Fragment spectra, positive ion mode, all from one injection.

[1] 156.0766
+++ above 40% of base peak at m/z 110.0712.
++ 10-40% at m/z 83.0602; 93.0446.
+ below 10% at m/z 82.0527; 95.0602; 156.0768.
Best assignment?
Neutral formula C6H9N3O2 ([M+H]+); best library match histidine, SMILES NC(Cc1cnc[nH]1)C(=O)O. Belongs to Carboxylic acids and derivatives. RT 13.1 min. CE 50.
Fragment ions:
83.0602 = C4H7N2+ from *Cc1cnc[nH]1
93.0446 = C5H5N2+ loss of CH5NO2
95.0602 = C5H7N2+ loss of CH3NO2
110.0712 = C5H8N3+ histidine immonium
156.0768 = C6H10N3O2+ (precursor)

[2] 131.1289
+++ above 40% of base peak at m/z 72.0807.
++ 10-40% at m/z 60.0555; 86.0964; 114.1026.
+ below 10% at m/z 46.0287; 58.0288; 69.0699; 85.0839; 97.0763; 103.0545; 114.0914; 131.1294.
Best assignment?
[M+H]+ of C5H14N4: Agmatine, N=C(N)NCCCCN. Likely class: Organonitrogen compounds. RT 13.1 min. CE 50.
Candidates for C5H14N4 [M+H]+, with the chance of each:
Agmatine, N=C(N)NCCCCN, p=0.92
none of these, p=0.08
Fragment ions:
72.0807 = C4H10N+ from *CCCCN
114.1026 = C5H12N3+ loss of NH3
131.1294 = C5H15N4+ (precursor)

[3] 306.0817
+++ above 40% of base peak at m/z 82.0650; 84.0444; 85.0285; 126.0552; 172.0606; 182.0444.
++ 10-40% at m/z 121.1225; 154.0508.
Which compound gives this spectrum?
C11H16NO9+; most likely C11H15NO9 as [M+H]+. No structure assigned. RT 13.1 min. CE 50.
Fragment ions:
82.0650 = C5H8N+
84.0444 = C4H6NO+
85.0285 = C4H5O2+
126.0552 = C6H8NO2+
172.0606 = C7H10NO4+
182.0444 = C8H8NO4+

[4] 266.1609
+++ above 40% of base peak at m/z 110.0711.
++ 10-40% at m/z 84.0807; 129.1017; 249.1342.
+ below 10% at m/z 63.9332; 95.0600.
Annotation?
The ion is C12H20N5O2+. Likely class: Carboxylic acids and derivatives. RT 13.1 min. CE 50.
Fragment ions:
84.0807 = C5H10N+
95.0600 = C5H7N2+
110.0711 = C5H8N3+
129.1017 = C6H13N2O+
249.1342 = C12H17N4O2+ loss of NH3

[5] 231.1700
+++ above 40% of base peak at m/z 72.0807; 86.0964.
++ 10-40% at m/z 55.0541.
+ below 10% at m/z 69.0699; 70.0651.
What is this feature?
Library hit: ValylIsoleucine; C11H22N2O3; [M+H]+; CCC(C)C(NC(=O)C(N)C(C)C)C(=O)O. A positional isomer or stereoisomer could give the same spectrum. Belongs to Carboxylic acids and derivatives. RT 13.1 min. CE 50.
Fragment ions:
55.0541 = C4H7+
70.0651 = C4H8N+
72.0807 = C4H10N+
86.0964 = C5H12N+

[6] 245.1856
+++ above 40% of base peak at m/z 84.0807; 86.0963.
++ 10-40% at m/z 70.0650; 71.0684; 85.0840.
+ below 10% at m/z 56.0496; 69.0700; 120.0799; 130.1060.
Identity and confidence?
C12H25N2O3+; most likely C12H24N2O3 as [M+H]+. No structure assigned. Likely class: Carboxylic acids and derivatives. RT 13.1 min. CE 50.
Fragment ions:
69.0700 = C5H9+
70.0650 = C4H8N+
84.0807 = C5H10N+
86.0963 = C5H12N+
120.0799 = C8H10N+

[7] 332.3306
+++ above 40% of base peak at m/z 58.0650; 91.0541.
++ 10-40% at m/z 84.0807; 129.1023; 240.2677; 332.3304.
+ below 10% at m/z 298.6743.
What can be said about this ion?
[M]+ of C23H42N: Benzyl-dimethyl-tetradecylammonium, CCCCCCCCCCCCCC[N+](C)(C)Cc1ccccc1, or an isomer much like it. Likely class: Benzene and substituted derivatives. RT 13.1 min. CE 50.
Candidates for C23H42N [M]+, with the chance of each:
Benzyl-dimethyl-tetradecylammonium, CCCCCCCCCCCCCC[N+](C)(C)Cc1ccccc1, p=0.97
none of these, p=0.03
Fragment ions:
58.0650 = C3H8N+
84.0807 = C5H10N+
91.0541 = C7H7+
240.2677 = C16H34N+ loss of C7H8
332.3304 = C23H42N+ (precursor)

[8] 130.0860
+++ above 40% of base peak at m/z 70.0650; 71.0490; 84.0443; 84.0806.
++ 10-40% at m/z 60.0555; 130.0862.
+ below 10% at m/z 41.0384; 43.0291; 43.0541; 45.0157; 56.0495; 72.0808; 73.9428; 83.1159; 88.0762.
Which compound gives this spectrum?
The ion is C6H12NO2+. Possibly formed in the source. RT 13.1 min. CE 50.
Fragment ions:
41.0384 = C3H5+ loss of C3H7NO2
43.0541 = C3H7+ loss of C3H5NO2
56.0495 = C3H6N+ loss of C3H6O2
70.0650 = C4H8N+ loss of C2H4O2
71.0490 = C4H7O+ loss of C2H5NO
72.0808 = C4H10N+ loss of C2H2O2
84.0443 = C4H6NO+ loss of C2H6O
84.0806 = C5H10N+ loss of CH2O2
88.0762 = C4H10NO+ loss of C2H2O
130.0862 = C6H12NO2+ (precursor)

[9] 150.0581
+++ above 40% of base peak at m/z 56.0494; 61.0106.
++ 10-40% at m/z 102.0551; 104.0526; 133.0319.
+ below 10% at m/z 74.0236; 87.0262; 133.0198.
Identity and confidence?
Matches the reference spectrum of Methionine. Formula C5H11NO2S, ion [M+H]+, structure CSCCC(N)C(=O)O. RT 13.1 min. CE 50.
Fragment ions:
56.0494 = C3H6N+ loss of C2H6O2S
61.0106 = C2H5S+ loss of C3H7NO2
74.0236 = C2H4NO2+ loss of C3H8S
87.0262 = C4H7S+ loss of CH5NO2
102.0551 = C4H8NO2+ loss of CH4S
104.0526 = C4H10NS+ loss of CH2O2
133.0319 = C5H9O2S+ loss of NH3

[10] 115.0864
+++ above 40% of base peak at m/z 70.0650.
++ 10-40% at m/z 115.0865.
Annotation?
The ion is C5H11N2O+. Likely class: Carboxylic acids and derivatives. Possibly formed in the source. RT 13.1 min. CE 50.
Fragment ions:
70.0650 = C4H8N+ loss of CH3NO
115.0865 = C5H11N2O+ (precursor)

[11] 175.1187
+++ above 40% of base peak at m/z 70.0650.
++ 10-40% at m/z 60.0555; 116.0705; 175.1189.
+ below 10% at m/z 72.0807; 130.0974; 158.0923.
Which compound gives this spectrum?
[M+H]+, C6H14N4O2, N=C(N)NCCCC(N)C(=O)O, Arginine [level 2]. (Organic acids and derivatives / Carboxylic acids and derivatives). RT 13.1 min. CE 50.
Fragment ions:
70.0650 = C4H8N+
72.0807 = C4H10N+
116.0705 = C5H10NO2+ from *CCCC(N)C(=O)O
130.0974 = C5H12N3O+ loss of CH3NO
158.0923 = C6H12N3O2+ loss of NH3
175.1189 = C6H15N4O2+ (precursor)

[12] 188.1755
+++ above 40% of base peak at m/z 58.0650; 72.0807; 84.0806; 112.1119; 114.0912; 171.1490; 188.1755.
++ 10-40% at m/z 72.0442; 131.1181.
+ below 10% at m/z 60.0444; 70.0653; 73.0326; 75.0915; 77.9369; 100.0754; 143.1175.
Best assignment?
Level 2: N8-Acetylspermidine | C9H21N3O | [M+H]+ | C(C)(O)=NCCCCNCCCN. RT 13.1 min. CE 50.
Fragment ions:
58.0650 = C3H8N+
60.0444 = C2H6NO+
70.0653 = C4H8N+
72.0442 = C3H6NO+
72.0807 = C4H10N+
75.0915 = C3H11N2+
84.0806 = C5H10N+
100.0754 = C5H10NO+ from *CCCN=C(C)O
112.1119 = C7H14N+ loss of C2H8N2O
114.0912 = C6H12NO+ from *CCCCN=C(C)O
131.1181 = C6H15N2O+ from *NCCCCN=C(C)O
143.1175 = C7H15N2O+ loss of C2H7N
171.1490 = C9H19N2O+ loss of NH3
188.1755 = C9H22N3O+ (precursor)

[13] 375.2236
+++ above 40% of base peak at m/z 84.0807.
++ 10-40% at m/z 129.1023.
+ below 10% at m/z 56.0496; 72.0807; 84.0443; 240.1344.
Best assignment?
C16H31N4O6+; most likely C16H30N4O6 as [M+H]+. No structure assigned. RT 13.1 min. CE 50.
Candidates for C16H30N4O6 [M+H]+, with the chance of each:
Lys-Glu-Val, CC(C)C(NC(=O)C(CCC(=O)O)NC(=O)C(N)CCCCN)C(=O)O, p=0.49
Glu-Lys-Val, CC(C)C(NC(=O)C(CCCCN)NC(=O)C(N)CCC(=O)O)C(=O)O, p=0.04
none of these, p=0.47
Fragment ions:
72.0807 = C4H10N+
84.0443 = C4H6NO+
84.0807 = C5H10N+
129.1023 = C6H13N2O+

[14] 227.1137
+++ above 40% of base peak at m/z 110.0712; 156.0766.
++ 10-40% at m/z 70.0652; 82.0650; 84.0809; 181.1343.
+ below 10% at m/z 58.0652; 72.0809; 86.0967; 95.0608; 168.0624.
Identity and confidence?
C9H15N4O3+; most likely C9H14N4O3 as [M+H]+. No structure assigned. Likely class: Carboxylic acids and derivatives. RT 13.1 min. CE 50.
Candidates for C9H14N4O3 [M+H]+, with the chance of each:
Alanylhistidine, CC(N)C(=O)NC(Cc1cnc[nH]1)C(=O)O, p=0.45
Carnosine, NCCC(=O)NC(Cc1cnc[nH]1)C(=O)O, p=0.04
none of these, p=0.51
Fragment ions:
58.0652 = C3H8N+
70.0652 = C4H8N+
72.0809 = C4H10N+
82.0650 = C5H8N+
84.0809 = C5H10N+
86.0967 = C5H12N+
95.0608 = C5H7N2+
110.0712 = C5H8N3+
156.0766 = C6H10N3O2+ loss of C3H5NO

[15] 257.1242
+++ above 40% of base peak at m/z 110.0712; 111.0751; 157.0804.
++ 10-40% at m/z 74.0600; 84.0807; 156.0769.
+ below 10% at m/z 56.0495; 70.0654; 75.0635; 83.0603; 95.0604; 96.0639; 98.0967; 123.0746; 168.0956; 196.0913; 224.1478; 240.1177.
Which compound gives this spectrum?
C10H17N4O4+; most likely C10H16N4O4 as [M+H]+. No structure assigned. Likely class: Carboxylic acids and derivatives. RT 13.1 min. CE 50.
Candidates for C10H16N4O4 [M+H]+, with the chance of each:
Thr-His, CC(O)C(N)C(=O)NC(Cc1cnc[nH]1)C(=O)O, p=0.23
none of these, p=0.77
Fragment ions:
56.0495 = C3H6N+
70.0654 = C4H8N+
74.0600 = C3H8NO+
83.0603 = C4H7N2+
84.0807 = C5H10N+
95.0604 = C5H7N2+
98.0967 = C6H12N+
110.0712 = C5H8N3+
156.0769 = C6H10N3O2+

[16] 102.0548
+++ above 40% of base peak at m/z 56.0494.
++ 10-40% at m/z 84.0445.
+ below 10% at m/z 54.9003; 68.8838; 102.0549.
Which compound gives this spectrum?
The ion is C4H8NO2+. Possibly formed in the source. RT 13.1 min. CE 50.
Fragment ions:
56.0494 = C3H6N+ loss of CH2O2
84.0445 = C4H6NO+ loss of H2O
102.0549 = C4H8NO2+ (precursor)

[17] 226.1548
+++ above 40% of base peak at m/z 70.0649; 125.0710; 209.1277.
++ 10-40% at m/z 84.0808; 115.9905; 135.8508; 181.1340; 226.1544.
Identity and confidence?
C11H20N3O2+; most likely C11H19N3O2 as [M+H]+. No structure assigned. Likely class: Carboxylic acids and derivatives. RT 13.1 min. CE 50.
Candidates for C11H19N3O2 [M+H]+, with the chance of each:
NCCCCC1NC(=O)C2CCCN2C1=O, p=0.30
none of these, p=0.70
Fragment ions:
70.0649 = C4H8N+
84.0808 = C5H10N+
125.0710 = C6H9N2O+
181.1340 = C10H17N2O+ loss of CH3NO
209.1277 = C11H17N2O2+ loss of NH3
226.1544 = C11H20N3O2+ (precursor)

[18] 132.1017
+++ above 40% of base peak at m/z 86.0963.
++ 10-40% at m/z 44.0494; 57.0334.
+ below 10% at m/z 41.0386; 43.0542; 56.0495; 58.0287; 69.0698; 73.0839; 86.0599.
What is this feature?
[M+H]+ of C6H13NO2. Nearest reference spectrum Leucine, CC(C)CC(N)C(=O)O; the fit is partial, so an isomer is as likely. The spectrum does not separate it from Norleucine (CCCCC(N)C(=O)O). Compound class: Carboxylic acids and derivatives. RT 13.1 min. CE 50.
Fragment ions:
41.0386 = C3H5+ loss of C3H9NO2
43.0542 = C3H7+ loss of C3H7NO2
44.0494 = C2H6N+ loss of C4H8O2
69.0698 = C5H9+ loss of CH5NO2
86.0963 = C5H12N+ loss of CH2O2

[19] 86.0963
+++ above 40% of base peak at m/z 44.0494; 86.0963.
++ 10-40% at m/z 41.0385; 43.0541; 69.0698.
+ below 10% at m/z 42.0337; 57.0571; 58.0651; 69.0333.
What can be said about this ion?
The ion is C5H12N+. Possibly formed in the source. RT 13.1 min. CE 50.
Fragment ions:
41.0385 = C3H5+ loss of C2H7N
43.0541 = C3H7+ loss of C2H5N
44.0494 = C2H6N+ loss of C3H6
58.0651 = C3H8N+ loss of C2H4
69.0698 = C5H9+ loss of NH3
86.0963 = C5H12N+ (precursor)

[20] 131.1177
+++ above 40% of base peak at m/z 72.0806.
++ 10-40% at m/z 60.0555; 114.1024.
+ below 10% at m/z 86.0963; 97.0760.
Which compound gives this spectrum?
C6H15N2O+; most likely C6H14N2O as [M+H]+. No structure assigned. RT 13.1 min. CE 50.
Fragment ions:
72.0806 = C4H10N+ loss of C2H5NO
86.0963 = C5H12N+ loss of CH3NO
97.0760 = C5H9N2+ loss of CH6O

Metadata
Species: Escherichia coli
MS platform: Thermo Orbitrap Exploris 240
Strain: clinical isolate
Dose: 4x MIC
Time: 2 h
Material: culture supernatant
Sample metadata: sample source: E coli bacteria medium supernatant; treatment: 4MIC CZA - 0MIC TGC
Title: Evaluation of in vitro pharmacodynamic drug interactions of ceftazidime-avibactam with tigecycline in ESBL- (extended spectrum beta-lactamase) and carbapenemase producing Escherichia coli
